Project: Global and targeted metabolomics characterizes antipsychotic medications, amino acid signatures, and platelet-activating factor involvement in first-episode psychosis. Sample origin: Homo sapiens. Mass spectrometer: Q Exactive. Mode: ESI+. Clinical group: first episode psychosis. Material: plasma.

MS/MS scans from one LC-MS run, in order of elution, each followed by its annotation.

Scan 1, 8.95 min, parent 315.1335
(51.0233, 3) C4H3+;(53.0390, 2) C4H5+;(55.0182, 4) C3H3O+;(56.9651, 4);(65.0387, 10) C5H5+;(91.0541, 4) C7H7+;(94.0651, 4) C6H8N+;(95.0493, 4) C6H7O+;(96.0448, 3) C5H6NO+;(115.0541, 4) C9H7+;(117.0563, 3) C8H7N+•;(136.0757, 5) C8H10NO+;(148.0754, 3) C9H10NO+;(150.0919, 2) C9H12NO+;(191.0803, 3);(239.9290, 2);(243.1124, 3) C14H15N2O2+;(315.1338, 100) C17H19N2O4+ (precursor)
Call: Tentative composition C17H19N2O4+.

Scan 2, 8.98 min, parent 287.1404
(50.0156, 4);(51.0233, 23) C4H3+;(53.0027, 5) C3HO+;(56.9650, 4);(57.0702, 73) C4H9+;(85.9881, 4);(91.0542, 20) C7H7+;(95.0493, 18) C6H7O+;(175.0155, 100) C6H8O4P+;(176.0193, 6);(192.0055, 4);(203.7849, 5);(231.0784, 56) C10H16O4P+;(232.0809, 6)
Call: C14H24O4P+; most likely C14H23O4P as [M+H]+. No structure assigned.
Chance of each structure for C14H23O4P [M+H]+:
- (2,4-ditert-butylphenyl) dihydrogen phosphate, CC(C)(C)c1ccc(OP(=O)(O)O)c(C(C)(C)C)c1: 0.33
- (3,5-ditert-butylphenyl) dihydrogen phosphate, CC(C)(C)c1cc(OP(=O)(O)O)cc(C(C)(C)C)c1: 0.05
- none of these: 0.62

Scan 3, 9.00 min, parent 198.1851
(53.0026, 2) C3HO+;(55.0181, 3) C3H3O+;(55.0546, 34) C4H7+;(57.0702, 15) C4H9+;(67.0542, 2) C5H7+;(68.0577, 2);(69.0700, 12) C5H9+;(74.0964, 6) C4H12N+;(79.0542, 3) C6H7+;(81.0699, 4) C6H9+;(83.0855, 3) C6H11+;(95.0494, 2) C6H7O+;(95.0855, 3) C7H11+;(97.0078, 3);(97.1010, 2) C7H13+;(125.0021, 2);(140.9998, 2);(198.1854, 100) C12H24NO+ (precursor)
Call: C12H24NO+; most likely C12H23NO as [M+H]+. No structure assigned.
Chance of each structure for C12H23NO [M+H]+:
- Azacyclotridecan-2-one, O=C1CCCCCCCCCCCN1: 0.30
- none of these: 0.70
